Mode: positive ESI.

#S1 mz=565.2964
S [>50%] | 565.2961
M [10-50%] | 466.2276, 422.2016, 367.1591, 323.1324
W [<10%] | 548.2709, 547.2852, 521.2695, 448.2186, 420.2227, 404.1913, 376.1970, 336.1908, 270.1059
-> Likely formula C24H42N6O8 ([M+Na]+, ion C24H42N6NaO8+). Confidence 0.94. Retention time: 110 s.
Fragment ions: 404.1913 = C17H27N5NaO5+ | 547.2852 = C24H40N6NaO7+ (H2O lost) | 548.2709 = C24H39N5NaO8+ (NH3 lost) | 565.2961 = C24H42N6NaO8+ (precursor)

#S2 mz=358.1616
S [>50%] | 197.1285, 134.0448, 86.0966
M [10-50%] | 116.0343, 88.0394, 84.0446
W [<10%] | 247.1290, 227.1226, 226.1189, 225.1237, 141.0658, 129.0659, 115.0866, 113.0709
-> Likely formula C15H23N3O7 ([M+H]+, ion C15H24N3O7+). Confidence 0.93. Retention time: 94 s.
Fragment ions: 84.0446 = C4H6NO+ | 86.0966 = C5H12N+ | 88.0394 = C3H6NO2+ | 116.0343 = C4H6NO3+ | 129.0659 = C5H9N2O2+ | 134.0448 = C4H8NO4+ | 141.0658 = C6H9N2O2+ | 197.1285 = C10H17N2O2+ | 225.1237 = C11H17N2O3+
Chance of each structure: CC(C)CC(NC(=O)C1CCC(=O)N1)C(=O)NC(CC(=O)O)C(=O)O as [M+H]+ (in silico) 0.16 | Glu-Leu-Asp, CC(C)CC(NC(=O)C(N)CCC(=O)O)C(=O)NC(CC(=O)O)C(=O)O as [M+H-H2O]+ 0.04 | none of these 0.80

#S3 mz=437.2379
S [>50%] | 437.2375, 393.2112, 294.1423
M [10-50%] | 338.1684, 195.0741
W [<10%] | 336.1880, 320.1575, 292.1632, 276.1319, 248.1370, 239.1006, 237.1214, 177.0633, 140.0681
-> Likely formula C19H34N4O6 ([M+Na]+, ion C19H34N4NaO6+). Likely class: Polypeptides. Confidence 1.00. Retention time: 105 s.
Fragment ions: 195.0741 = C7H12N2NaO3+ | 248.1370 = C11H19N3NaO2+ | 276.1319 = C12H19N3NaO3+ | 294.1423 = C12H21N3NaO4+ | 338.1684 = C14H25N3NaO5+ (C5H9NO lost) | 437.2375 = C19H34N4NaO6+ (precursor)
Chance of each structure for C19H34N4O6 [M+Na]+: CC(C)C(NC(=O)C(NC(=O)C1CCCN1C(=O)C(N)C(C)O)C(C)C)C(=O)O (in silico) 0.12 | CC(C)C(N)C(=O)N1CCCC1C(=O)NC(C(=O)NC(C(=O)O)C(C)C)C(C)O (in silico) 0.04 | none of these 0.84

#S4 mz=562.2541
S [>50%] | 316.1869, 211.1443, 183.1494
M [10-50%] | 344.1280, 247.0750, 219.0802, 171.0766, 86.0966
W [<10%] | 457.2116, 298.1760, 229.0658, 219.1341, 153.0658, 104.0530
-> Likely formula C23H39N5O9S ([M+H]+, ion C23H40N5O9S+). Likely class: Polypeptides. Confidence 1.00. Retention time: 116 s.
Fragment ions: 86.0966 = C5H12N+ | 171.0766 = C7H11N2O3+ | 183.1494 = C10H19N2O+ | 211.1443 = C11H19N2O2+ | 219.1341 = C9H19N2O4+ | 298.1760 = C14H24N3O4+ | 316.1869 = C14H26N3O5+ | 344.1280 = C14H22N3O5S+
Chance of each structure for C23H39N5O9S [M+H]+: CCC(C)C(NC(=O)C1CCCN1C(=O)C(CCSC)NC(=O)C(N)CC(=O)O)C(=O)NC(CO)C(=O)O (in silico) 0.11 | CSCCC(NC(=O)C(N)CC(=O)O)C(=O)N1CCCC1C(=O)NC(CC(C)C)C(=O)NC(CO)C(=O)O (in silico) 0.06 | none of these 0.83

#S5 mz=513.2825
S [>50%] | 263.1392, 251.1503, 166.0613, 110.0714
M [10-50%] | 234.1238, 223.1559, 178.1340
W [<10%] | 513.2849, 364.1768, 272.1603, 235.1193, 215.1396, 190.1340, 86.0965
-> Likely formula C26H36N6O5 ([M+H]+, ion C26H37N6O5+). Likely class: Polypeptides. Confidence 1.00. Retention time: 126 s.
Fragment ions: 86.0965 = C5H12N+ | 110.0714 = C5H8N3+ | 166.0613 = C7H8N3O2+ | 178.1340 = C10H16N3+ | 190.1340 = C11H16N3+ | 215.1396 = C10H19N2O3+ | 223.1559 = C11H19N4O+ | 234.1238 = C12H16N3O2+ | 235.1193 = C11H15N4O2+ | 251.1503 = C12H19N4O2+ | 263.1392 = C14H19N2O3+ | 272.1603 = C12H22N3O4+ | 364.1768 = C20H22N5O2+ | 513.2849 = C26H37N6O5+ (precursor)
Chance of each structure for C26H36N6O5 [M+H]+: Angiotensin I/II (5-8), CCC(C)C(N)C(=O)NC(Cc1cnc[nH]1)C(=O)N1CCCC1C(=O)NC(Cc1ccccc1)C(=O)O 0.34 | CC(C)CC(N)C(=O)NC(Cc1cnc[nH]1)C(=O)N1CCCC1C(=O)NC(Cc1ccccc1)C(=O)O (in silico) 0.11 | none of these 0.55

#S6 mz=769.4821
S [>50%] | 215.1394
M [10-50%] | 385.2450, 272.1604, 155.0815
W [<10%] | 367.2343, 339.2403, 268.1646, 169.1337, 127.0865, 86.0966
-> The ion is C36H65N8O10+. Likely class: Polypeptides. Confidence 0.99. Retention time: 119 s.
Fragment ions: 127.0865 = C6H11N2O+ | 155.0815 = C7H11N2O2+ | 169.1337 = C9H17N2O+ | 215.1394 = C10H19N2O3+ | 272.1604 = C12H22N3O4+
Chance of each structure for C18H32N4O5 [2M+H]+: CC(C)CC(N)C(=O)NCC(=O)N1CCCC1C(=O)NC(C(=O)O)C(C)C (in silico) 0.11 | CCC(C)C(N)C(=O)NCC(=O)N1CCCC1C(=O)NC(C(=O)O)C(C)C (in silico) 0.09 | none of these 0.80

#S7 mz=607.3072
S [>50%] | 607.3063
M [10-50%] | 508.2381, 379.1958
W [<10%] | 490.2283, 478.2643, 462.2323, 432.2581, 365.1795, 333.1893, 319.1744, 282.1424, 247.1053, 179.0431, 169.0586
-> Likely formula C26H44N6O9 ([M+Na]+, ion C26H44N6NaO9+). Confidence 1.00. Retention time: 119 s.
Fragment ions: 169.0586 = C5H10N2NaO3+ | 179.0431 = C6H8N2NaO3+ | 478.2643 = C21H37N5NaO6+ | 607.3063 = C26H44N6NaO9+ (precursor)

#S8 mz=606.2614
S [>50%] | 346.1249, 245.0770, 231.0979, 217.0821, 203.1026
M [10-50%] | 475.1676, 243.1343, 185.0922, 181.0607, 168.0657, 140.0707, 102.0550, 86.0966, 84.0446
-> Likely formula C24H39N5O13 ([M+H]+, ion C24H40N5O13+). Likely class: Carboxylic acids and derivatives. Confidence 0.96. Retention time: 103 s.
Fragment ions: 84.0446 = C4H6NO+ | 86.0966 = C5H12N+ | 102.0550 = C4H8NO2+ | 140.0707 = C7H10NO2+ | 168.0657 = C8H10NO3+ | 181.0607 = C8H9N2O3+ | 185.0922 = C8H13N2O3+ | 203.1026 = C8H15N2O4+ | 217.0821 = C8H13N2O5+ | 231.0979 = C9H15N2O5+ | 243.1343 = C11H19N2O4+ | 245.0770 = C9H13N2O6+ | 346.1249 = C13H20N3O8+ | 475.1676 = C18H27N4O11+

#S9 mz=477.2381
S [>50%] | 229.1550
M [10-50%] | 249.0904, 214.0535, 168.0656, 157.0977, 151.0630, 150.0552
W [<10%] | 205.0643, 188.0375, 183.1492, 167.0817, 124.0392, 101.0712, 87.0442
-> The ion is C20H37N4O7S+. Likely class: Polypeptides. Confidence 0.95. Retention time: 96 s.
Fragment ions: 124.0392 = C6H6NO2+ | 150.0552 = C8H8NO2+ | 151.0630 = C8H9NO2+• | 157.0977 = C7H13N2O2+ | 168.0656 = C8H10NO3+ | 214.0535 = C9H12NO3S+ | 229.1550 = C11H21N2O3+

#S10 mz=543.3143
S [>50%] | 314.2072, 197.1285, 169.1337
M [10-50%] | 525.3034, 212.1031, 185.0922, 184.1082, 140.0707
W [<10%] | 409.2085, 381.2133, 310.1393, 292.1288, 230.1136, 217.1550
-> Likely formula C24H42N6O8 ([M+H]+, ion C24H43N6O8+). Likely class: Polypeptides. Confidence 1.00. Retention time: 110 s.
Fragment ions: 140.0707 = C7H10NO2+ | 169.1337 = C9H17N2O+ | 184.1082 = C8H14N3O2+ | 185.0922 = C8H13N2O3+ | 197.1285 = C10H17N2O2+ | 212.1031 = C9H14N3O3+ | 217.1550 = C10H21N2O3+ | 230.1136 = C9H16N3O4+ | 292.1288 = C14H18N3O4+ | 310.1393 = C14H20N3O5+ | 314.2072 = C15H28N3O4+ | 381.2133 = C18H29N4O5+ | 409.2085 = C19H29N4O6+ | 525.3034 = C24H41N6O7+ (H2O lost)
Chance of each structure for C24H42N6O8 [M+H]+: CC(C)C(NC(=O)C(NC(=O)C1CCCN1C(=O)C(NC(=O)C(N)CCC(N)=O)C(C)O)C(C)C)C(=O)O (in silico) 0.18 | none of these 0.82

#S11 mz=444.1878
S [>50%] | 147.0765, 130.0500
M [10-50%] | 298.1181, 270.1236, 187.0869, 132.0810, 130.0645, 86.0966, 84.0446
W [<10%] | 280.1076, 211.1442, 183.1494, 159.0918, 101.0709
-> Likely formula C21H25N5O6 ([M+H]+, ion C21H26N5O6+). Likely class: Carboxylic acids and derivatives. Confidence 0.98. Retention time: 127 s.
Fragment ions: 84.0446 = C4H6NO+ | 86.0966 = C5H12N+ | 101.0709 = C4H9N2O+ | 130.0500 = C5H8NO3+ | 130.0645 = C9H8N+ | 132.0810 = C9H10N+ | 147.0765 = C5H11N2O3+ | 159.0918 = C10H11N2+ | 183.1494 = C10H19N2O+ | 187.0869 = C11H11N2O+ | 211.1442 = C11H19N2O2+ | 270.1236 = C15H16N3O2+ | 280.1076 = C16H14N3O2+ | 298.1181 = C16H16N3O3+
Chance of each structure for C21H25N5O6 [M+H]+: NC(=O)CCC(NC(=O)C(Cc1c[nH]c2ccccc12)NC(=O)C1CCC(=O)N1)C(=O)O (in silico) 0.19 | none of these 0.81

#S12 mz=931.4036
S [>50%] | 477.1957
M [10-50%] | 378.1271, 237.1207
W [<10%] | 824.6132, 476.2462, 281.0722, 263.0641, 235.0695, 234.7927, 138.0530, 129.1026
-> The ion is C40H60N8NaO16+. Likely class: Polypeptides. Confidence 0.93. Retention time: 103 s.

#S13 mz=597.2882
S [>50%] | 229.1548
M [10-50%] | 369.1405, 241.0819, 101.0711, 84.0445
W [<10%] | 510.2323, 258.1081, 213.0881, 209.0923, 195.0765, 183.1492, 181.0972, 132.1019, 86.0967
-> Likely formula C26H40N6O10 ([M+H]+, ion C26H41N6O10+). Confidence 0.96. Retention time: 120 s.
Fragment ions: 84.0445 = C4H6NO+ | 86.0967 = C5H12N+ | 101.0711 = C4H9N2O+ | 132.1019 = C6H14NO2+ | 183.1492 = C10H19N2O+ | 229.1548 = C11H21N2O3+ | 241.0819 = C10H13N2O5+ | 369.1405 = C15H21N4O7+
Chance of each structure for C26H40N6O10 [M+H]+: CCC(C)C(NC(=O)C1CCCN1C(=O)C(CCC(N)=O)NC(=O)C(CCC(=O)O)NC(=O)C1CCC(=O)N1)C(=O)O (in silico) 0.11 | CC(C)CC(NC(=O)C1CCCN1C(=O)C(CCC(N)=O)NC(=O)C(CCC(=O)O)NC(=O)C1CCC(=O)N1)C(=O)O (in silico) 0.03 | none of these 0.86

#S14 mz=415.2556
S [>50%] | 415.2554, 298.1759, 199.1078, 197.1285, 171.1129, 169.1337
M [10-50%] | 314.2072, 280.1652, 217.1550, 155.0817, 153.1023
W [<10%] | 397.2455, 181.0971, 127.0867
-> Likely formula C19H34N4O6 ([M+H]+, ion C19H35N4O6+). Confidence 1.00. Retention time: 104 s.
Fragment ions: 127.0867 = C6H11N2O+ | 153.1023 = C8H13N2O+ | 155.0817 = C7H11N2O2+ | 169.1337 = C9H17N2O+ | 171.1129 = C8H15N2O2+ | 181.0971 = C9H13N2O2+ | 197.1285 = C10H17N2O2+ | 199.1078 = C9H15N2O3+ | 217.1550 = C10H21N2O3+ | 280.1652 = C14H22N3O3+ | 298.1759 = C14H24N3O4+ | 314.2072 = C15H28N3O4+ | 397.2455 = C19H33N4O5+ (H2O lost) | 415.2554 = C19H35N4O6+ (precursor)
Chance of each structure for C19H34N4O6 [M+H]+: CC(C)C(NC(=O)C(NC(=O)C1CCCN1C(=O)C(N)C(C)O)C(C)C)C(=O)O (in silico) 0.18 | none of these 0.82

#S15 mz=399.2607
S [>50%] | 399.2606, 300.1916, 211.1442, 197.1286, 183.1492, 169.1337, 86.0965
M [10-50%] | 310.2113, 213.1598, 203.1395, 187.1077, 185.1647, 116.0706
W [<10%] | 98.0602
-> Likely formula C19H34N4O5 ([M+H]+, ion C19H35N4O5+). Likely class: Polypeptides. Confidence 1.00. Retention time: 111 s.
Fragment ions: 86.0965 = C5H12N+ | 98.0602 = C5H8NO+ | 116.0706 = C5H10NO2+ | 169.1337 = C9H17N2O+ | 183.1492 = C10H19N2O+ | 185.1647 = C10H21N2O+ | 187.1077 = C8H15N2O3+ | 197.1286 = C10H17N2O2+ | 203.1395 = C9H19N2O3+ | 211.1442 = C11H19N2O2+ | 213.1598 = C11H21N2O2+ | 300.1916 = C14H26N3O4+ (C5H9NO lost) | 310.2113 = C16H28N3O3+ (C3H7NO2 lost) | 399.2606 = C19H35N4O5+ (precursor)
Chance of each structure for C19H34N4O5 [M+H]+: CCC(C)C(NC(=O)C1CCCN1C(=O)C(N)C(C)C)C(=O)NC(C)C(=O)O (in silico) 0.06 | CC(C)CC(NC(=O)C1CCCN1C(=O)C(N)C(C)C)C(=O)NC(C)C(=O)O (in silico) 0.06 | none of these 0.88

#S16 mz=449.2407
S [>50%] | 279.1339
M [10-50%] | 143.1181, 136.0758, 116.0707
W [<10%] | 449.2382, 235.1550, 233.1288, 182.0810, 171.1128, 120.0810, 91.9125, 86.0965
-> Likely formula C22H32N4O6 ([M+H]+, ion C22H33N4O6+). Likely class: Polypeptides. Confidence 0.96. Retention time: 113 s.
Fragment ions: 116.0707 = C5H10NO2+ | 136.0758 = C8H10NO+ | 143.1181 = C7H15N2O+ | 171.1128 = C8H15N2O2+ | 279.1339 = C14H19N2O4+ | 449.2382 = C22H33N4O6+ (precursor)
Chance of each structure for C22H32N4O6 [M+H]+: CCC(C)C(NC(=O)CN)C(=O)N1CCCC1C(=O)NC(Cc1ccc(O)cc1)C(=O)O (in silico) 0.17 | CC(N)C(=O)NC(C(=O)N1CCCC1C(=O)NC(Cc1ccc(O)cc1)C(=O)O)C(C)C (in silico) 0.03 | CC(C)CC(NC(=O)CN)C(=O)N1CCCC1C(=O)NC(Cc1ccc(O)cc1)C(=O)O (in silico) 0.03 | none of these 0.77

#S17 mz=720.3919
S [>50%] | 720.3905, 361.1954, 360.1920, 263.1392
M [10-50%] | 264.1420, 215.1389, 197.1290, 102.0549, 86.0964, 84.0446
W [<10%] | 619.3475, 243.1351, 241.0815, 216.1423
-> Likely formula C32H55N7O10 ([M+Na]+, ion C32H55N7NaO10+). Another ion of the same compound would help confirm this. Confidence 0.91. Retention time: 123 s.
Fragment ions: 84.0446 = C4H6NO+ | 86.0964 = C5H12N+ | 102.0549 = C4H8NO2+ | 197.1290 = C10H17N2O2+ | 215.1389 = C10H19N2O3+ | 263.1392 = C14H19N2O3+ | 720.3905 = C32H55N7NaO10+ (precursor)

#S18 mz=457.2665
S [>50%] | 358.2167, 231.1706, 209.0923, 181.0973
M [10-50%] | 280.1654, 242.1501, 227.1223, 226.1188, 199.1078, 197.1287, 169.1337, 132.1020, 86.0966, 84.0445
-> Likely formula C21H36N4O7 ([M+H]+, ion C21H37N4O7+). Likely class: Polypeptides. Confidence 0.99. Retention time: 129 s.
Fragment ions: 84.0445 = C4H6NO+ | 86.0966 = C5H12N+ | 132.1020 = C6H14NO2+ | 169.1337 = C9H17N2O+ | 181.0973 = C9H13N2O2+ | 197.1287 = C10H17N2O2+ | 199.1078 = C9H15N2O3+ | 209.0923 = C10H13N2O3+ | 226.1188 = C10H16N3O3+ | 231.1706 = C11H23N2O3+ | 242.1501 = C11H20N3O3+ | 280.1654 = C14H22N3O3+
Chance of each structure for C21H36N4O7 [M+H]+: CC(C)CC(NC(=O)C(NC(=O)C1CCCN1C(=O)C(N)CCC(=O)O)C(C)C)C(=O)O (in silico) 0.06 | CCC(C)C(NC(=O)C(NC(=O)C1CCCN1C(=O)C(N)CCC(=O)O)C(C)C)C(=O)O (in silico) 0.05 | none of these 0.89

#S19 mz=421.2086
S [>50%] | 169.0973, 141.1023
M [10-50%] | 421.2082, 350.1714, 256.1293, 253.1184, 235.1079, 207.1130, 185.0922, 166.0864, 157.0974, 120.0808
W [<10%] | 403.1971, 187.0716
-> Likely formula C20H28N4O6 ([M+H]+, ion C20H29N4O6+). Confidence 1.00. Retention time: 118 s.
Fragment ions: 120.0808 = C8H10N+ | 141.1023 = C7H13N2O+ | 157.0974 = C7H13N2O2+ | 166.0864 = C9H12NO2+ | 169.0973 = C8H13N2O2+ | 185.0922 = C8H13N2O3+ | 187.0716 = C7H11N2O4+ | 207.1130 = C11H15N2O2+ | 235.1079 = C12H15N2O3+ | 253.1184 = C12H17N2O4+ | 256.1293 = C11H18N3O4+ | 350.1714 = C17H24N3O5+ (C3H5NO lost) | 403.1971 = C20H27N4O5+ (H2O lost) | 421.2082 = C20H29N4O6+ (precursor)
Chance of each structure for C20H28N4O6 [M+H]+: CC(N)C(=O)N1CCCC1C(=O)NC(CO)C(=O)NC(Cc1ccccc1)C(=O)O (in silico) 0.22 | none of these 0.78

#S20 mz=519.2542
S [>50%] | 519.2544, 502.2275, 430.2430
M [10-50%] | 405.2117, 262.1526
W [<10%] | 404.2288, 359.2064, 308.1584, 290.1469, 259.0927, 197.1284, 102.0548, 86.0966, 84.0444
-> Likely formula C22H36N6O7 ([M+Na]+, ion C22H36N6NaO7+). Likely class: Polypeptides. Confidence 0.99. Retention time: 96 s.
Fragment ions: 84.0444 = C4H6NO+ | 86.0966 = C5H12N+ | 102.0548 = C4H8NO2+ | 197.1284 = C10H17N2O2+ | 502.2275 = C22H33N5NaO7+ (NH3 lost) | 519.2544 = C22H36N6NaO7+ (precursor)
Chance of each structure for C22H36N6O7 [M+Na]+: CCC(C)C(NC(=O)C1CCCN1C(=O)CN)C(=O)N1CCCC1C(=O)NC(CC(N)=O)C(=O)O 0.08 | CC(C)CC(NC(=O)C1CCCN1C(=O)CN)C(=O)N1CCCC1C(=O)NC(CC(N)=O)C(=O)O (in silico) 0.03 | none of these 0.89

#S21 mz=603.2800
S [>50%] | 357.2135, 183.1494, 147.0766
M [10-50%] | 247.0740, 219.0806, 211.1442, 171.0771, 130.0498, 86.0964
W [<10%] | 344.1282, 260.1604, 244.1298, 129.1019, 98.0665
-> Likely formula C25H42N6O9S ([M+H]+, ion C25H43N6O9S+). Likely class: Polypeptides. Confidence 0.99. Retention time: 118 s.
Fragment ions: 86.0964 = C5H12N+ | 129.1019 = C6H13N2O+ | 130.0498 = C5H8NO3+ | 147.0766 = C5H11N2O3+ | 171.0771 = C7H11N2O3+ | 183.1494 = C10H19N2O+ | 211.1442 = C11H19N2O2+ | 244.1298 = C10H18N3O4+ | 260.1604 = C11H22N3O4+ | 344.1282 = C14H22N3O5S+
Chance of each structure for C25H42N6O9S [M+H]+: CSCCC(NC(=O)C(N)CC(=O)O)C(=O)N1CCCC1C(=O)NC(CC(C)C)C(=O)NC(CCC(N)=O)C(=O)O (in silico) 0.07 | CCC(C)C(NC(=O)C1CCCN1C(=O)C(CCSC)NC(=O)C(N)CC(=O)O)C(=O)NC(CCC(N)=O)C(=O)O (in silico) 0.04 | none of these 0.89

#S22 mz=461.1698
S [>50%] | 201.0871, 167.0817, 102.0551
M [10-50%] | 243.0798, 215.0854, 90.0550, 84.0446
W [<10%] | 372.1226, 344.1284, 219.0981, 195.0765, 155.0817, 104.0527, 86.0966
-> Likely formula C18H28N4O8S ([M+H]+, ion C18H29N4O8S+). Likely class: Polypeptides. Confidence 0.96. Retention time: 102 s.
Fragment ions: 84.0446 = C4H6NO+ | 86.0966 = C5H12N+ | 90.0550 = C3H8NO2+ | 102.0551 = C4H8NO2+ | 155.0817 = C7H11N2O2+ | 167.0817 = C8H11N2O2+ | 201.0871 = C8H13N2O4+ | 219.0981 = C8H15N2O5+ | 344.1284 = C14H22N3O5S+ | 372.1226 = C15H22N3O6S+ (C3H7NO2 lost)
Chance of each structure: CSCCC(NC(=O)C1CCC(=O)N1)C(=O)NC(CCC(=O)O)C(=O)NC(C)C(=O)O as [M+H]+ (in silico) 0.17 | CSCCC(NC(=O)C(N)CCC(=O)O)C(=O)NC(CCC(=O)O)C(=O)NC(C)C(=O)O as [M+H-H2O]+ (in silico) 0.03 | none of these 0.80

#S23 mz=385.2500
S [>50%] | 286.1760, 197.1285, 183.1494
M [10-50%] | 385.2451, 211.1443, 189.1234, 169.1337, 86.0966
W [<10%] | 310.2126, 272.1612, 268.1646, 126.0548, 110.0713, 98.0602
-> No confident match or formula. Retention time: 98 s.

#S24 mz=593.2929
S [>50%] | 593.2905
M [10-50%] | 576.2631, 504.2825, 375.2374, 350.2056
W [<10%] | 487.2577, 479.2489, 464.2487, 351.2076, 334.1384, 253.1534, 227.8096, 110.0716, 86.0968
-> Likely formula C25H42N6O9 ([M+Na]+, ion C25H42N6NaO9+). Confidence 0.94. Retention time: 107 s.
Fragment ions: 86.0968 = C5H12N+ | 110.0716 = C5H8N3+ | 464.2487 = C20H35N5NaO6+ | 576.2631 = C25H39N5NaO9+ (NH3 lost) | 593.2905 = C25H42N6NaO9+ (precursor)

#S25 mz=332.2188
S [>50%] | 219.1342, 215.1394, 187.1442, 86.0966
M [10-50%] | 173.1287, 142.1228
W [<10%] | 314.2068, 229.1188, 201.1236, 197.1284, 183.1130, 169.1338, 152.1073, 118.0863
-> Likely formula C15H29N3O5 ([M+H]+, ion C15H30N3O5+). Likely class: Polypeptides. Confidence 1.00. Retention time: 112 s.
Fragment ions: 86.0966 = C5H12N+ | 118.0863 = C5H12NO2+ | 142.1228 = C8H16NO+ | 152.1073 = C9H14NO+ | 169.1338 = C9H17N2O+ | 173.1287 = C8H17N2O2+ | 187.1442 = C9H19N2O2+ | 197.1284 = C10H17N2O2+ | 201.1236 = C9H17N2O3+ | 215.1394 = C10H19N2O3+ | 219.1342 = C9H19N2O4+ | 314.2068 = C15H28N3O4+ (H2O lost)
Chance of each structure for C15H29N3O5 [M+H]+: Ile-Thr-Val, CCC(C)C(N)C(=O)NC(C(=O)NC(C(=O)O)C(C)C)C(C)O 0.28 | Leu-Thr-Val, CC(C)CC(N)C(=O)NC(C(=O)NC(C(=O)O)C(C)C)C(C)O 0.18 | none of these 0.54

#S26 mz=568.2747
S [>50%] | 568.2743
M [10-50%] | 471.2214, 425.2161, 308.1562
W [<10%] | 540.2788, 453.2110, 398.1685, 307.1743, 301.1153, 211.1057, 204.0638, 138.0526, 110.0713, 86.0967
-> Likely formula C27H39N5O7 ([M+Na]+, ion C27H39N5NaO7+). Likely class: Polypeptides. Confidence 1.00. Retention time: 129 s.
Fragment ions: 86.0967 = C5H12N+ | 110.0713 = C5H8N3+ | 138.0526 = C5H9NNaO2+ | 211.1057 = C8H16N2NaO3+ | 425.2161 = C21H30N4NaO4+ | 540.2788 = C26H39N5NaO6+ (CO lost) | 568.2743 = C27H39N5NaO7+ (precursor)
Chance of each structure for C27H39N5O7 [M+Na]+: CC(N)C(=O)NC(C(=O)N1CCCC1C(=O)NC(Cc1ccc(O)cc1)C(=O)N1CCCC1C(=O)O)C(C)C 0.08 | CC(C)CC(N)C(=O)NCC(=O)N1CCCC1C(=O)NC(Cc1ccc(O)cc1)C(=O)N1CCCC1C(=O)O (in silico) 0.05 | none of these 0.87

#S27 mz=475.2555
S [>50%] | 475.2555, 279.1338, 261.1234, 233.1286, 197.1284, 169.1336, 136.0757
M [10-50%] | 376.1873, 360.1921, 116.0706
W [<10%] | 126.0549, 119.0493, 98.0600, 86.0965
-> Likely formula C24H34N4O6 ([M+H]+, ion C24H35N4O6+). Likely class: Polypeptides. Confidence 1.00. Retention time: 123 s.
Fragment ions: 86.0965 = C5H12N+ | 98.0600 = C5H8NO+ | 116.0706 = C5H10NO2+ | 126.0549 = C6H8NO2+ | 136.0757 = C8H10NO+ | 169.1336 = C9H17N2O+ | 197.1284 = C10H17N2O2+ | 233.1286 = C13H17N2O2+ | 261.1234 = C14H17N2O3+ | 279.1338 = C14H19N2O4+ | 360.1921 = C19H26N3O4+ | 376.1873 = C19H26N3O5+ (C5H9NO lost) | 475.2555 = C24H35N4O6+ (precursor)
Chance of each structure for C24H34N4O6 [M+H]+: CC(C)C(N)C(=O)N1CCCC1C(=O)NC(Cc1ccc(O)cc1)C(=O)N1CCCC1C(=O)O (in silico) 0.23 | none of these 0.77

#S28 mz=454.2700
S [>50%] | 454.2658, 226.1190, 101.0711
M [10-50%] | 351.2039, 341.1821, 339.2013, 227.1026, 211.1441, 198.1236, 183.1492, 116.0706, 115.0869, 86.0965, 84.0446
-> Likely formula C21H35N5O6 ([M+H]+, ion C21H36N5O6+). Confidence 0.98. Retention time: 113 s.
Fragment ions: 84.0446 = C4H6NO+ | 86.0965 = C5H12N+ | 101.0711 = C4H9N2O+ | 115.0869 = C5H11N2O+ | 116.0706 = C5H10NO2+ | 183.1492 = C10H19N2O+ | 198.1236 = C9H16N3O2+ | 211.1441 = C11H19N2O2+ | 226.1190 = C10H16N3O3+ | 227.1026 = C10H15N2O4+ | 339.2013 = C16H27N4O4+ | 341.1821 = C15H25N4O5+ | 351.2039 = C17H27N4O4+ | 454.2658 = C21H36N5O6+ (precursor)

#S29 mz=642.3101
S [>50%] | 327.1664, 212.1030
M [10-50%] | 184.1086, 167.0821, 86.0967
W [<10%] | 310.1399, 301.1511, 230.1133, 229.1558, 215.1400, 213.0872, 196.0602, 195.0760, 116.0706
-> The ion is C27H44N7O11+. Confidence 0.99. Retention time: 118 s.
Fragment ions: 86.0967 = C5H12N+ | 167.0821 = C8H11N2O2+ | 184.1086 = C8H14N3O2+ | 195.0760 = C9H11N2O3+ | 196.0602 = C9H10NO4+ | 212.1030 = C9H14N3O3+ | 213.0872 = C9H13N2O4+ | 230.1133 = C9H16N3O4+

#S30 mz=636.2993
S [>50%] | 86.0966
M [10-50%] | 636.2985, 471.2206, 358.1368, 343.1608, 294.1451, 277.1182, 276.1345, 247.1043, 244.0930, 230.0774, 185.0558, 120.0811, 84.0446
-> Likely formula C28H41N7O10 ([M+H]+, ion C28H42N7O10+). Likely class: Carboxylic acids and derivatives. Confidence 1.00. Retention time: 118 s.
Fragment ions: 84.0446 = C4H6NO+ | 86.0966 = C5H12N+ | 120.0811 = C8H10N+ | 185.0558 = C7H9N2O4+ | 247.1043 = C8H15N4O5+ | 276.1345 = C14H18N3O3+ | 358.1368 = C13H20N5O7+ | 636.2985 = C28H42N7O10+ (precursor)
Chance of each structure for C28H41N7O10 [M+H]+: CCC(C)C(N)C(=O)NC(CC(N)=O)C(=O)NC(CC(=O)O)C(=O)NC(CCC(N)=O)C(=O)NC(Cc1ccccc1)C(=O)O (in silico) 0.13 | none of these 0.87

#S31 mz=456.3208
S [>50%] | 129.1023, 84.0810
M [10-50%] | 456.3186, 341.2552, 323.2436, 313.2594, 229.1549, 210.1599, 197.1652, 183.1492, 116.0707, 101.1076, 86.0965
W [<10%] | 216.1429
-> Likely formula C22H41N5O5 ([M+H]+, ion C22H42N5O5+). Confidence 0.96. Retention time: 97 s.
Fragment ions: 84.0810 = C5H10N+ | 86.0965 = C5H12N+ | 101.1076 = C5H13N2+ | 116.0707 = C5H10NO2+ | 129.1023 = C6H13N2O+ | 183.1492 = C10H19N2O+ | 197.1652 = C11H21N2O+ | 210.1599 = C11H20N3O+ | 229.1549 = C11H21N2O3+ | 313.2594 = C16H33N4O2+ | 323.2436 = C17H31N4O2+ | 341.2552 = C17H33N4O3+ | 456.3186 = C22H42N5O5+ (precursor)
Chance of each structure for C22H41N5O5 [M+H]+: CC(C)CC(NC(=O)C(NC(=O)C(N)CCCCN)C(C)C)C(=O)N1CCCC1C(=O)O (in silico) 0.09 | CCC(C)C(NC(=O)C(NC(=O)C(N)CCCCN)C(C)C)C(=O)N1CCCC1C(=O)O (in silico) 0.03 | none of these 0.88

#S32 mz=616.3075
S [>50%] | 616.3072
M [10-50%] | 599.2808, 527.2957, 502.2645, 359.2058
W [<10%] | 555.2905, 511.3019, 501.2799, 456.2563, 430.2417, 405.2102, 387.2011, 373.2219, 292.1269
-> Likely formula C27H43N7O8 ([M+Na]+, ion C27H43N7NaO8+). Likely class: Polypeptides. Confidence 1.00. Retention time: 114 s.
Fragment ions: 599.2808 = C27H40N6NaO8+ (NH3 lost) | 616.3072 = C27H43N7NaO8+ (precursor)

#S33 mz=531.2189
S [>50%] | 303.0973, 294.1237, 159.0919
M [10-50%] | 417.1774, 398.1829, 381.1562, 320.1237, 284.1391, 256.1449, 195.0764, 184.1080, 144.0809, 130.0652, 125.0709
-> Likely formula C24H30N6O8 ([M+H]+, ion C24H31N6O8+). Likely class: Polypeptides. Confidence 0.97. Retention time: 120 s.
Fragment ions: 125.0709 = C6H9N2O+ | 130.0652 = C9H8N+ | 144.0809 = C10H10N+ | 159.0919 = C10H11N2+ | 184.1080 = C8H14N3O2+ | 195.0764 = C9H11N2O3+ | 256.1449 = C15H18N3O+ | 284.1391 = C16H18N3O2+ | 294.1237 = C17H16N3O2+ | 303.0973 = C15H15N2O5+ | 320.1237 = C15H18N3O5+ | 417.1774 = C20H25N4O6+
Chance of each structure for C24H30N6O8 [M+H]+: NC(=O)CC(N)C(=O)N1CCCC1C(=O)NC(Cc1c[nH]c2ccccc12)C(=O)NC(CC(=O)O)C(=O)O (in silico) 0.22 | none of these 0.78

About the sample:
Organisms in the study include: Pseudomonas, Bacillus
Instrument: Q Exactive
Study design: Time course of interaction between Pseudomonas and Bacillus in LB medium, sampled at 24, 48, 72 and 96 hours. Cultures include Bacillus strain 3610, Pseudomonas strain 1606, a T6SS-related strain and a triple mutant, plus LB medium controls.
Sample: time: 48 hours
Dataset: Pseud Bac timecourse
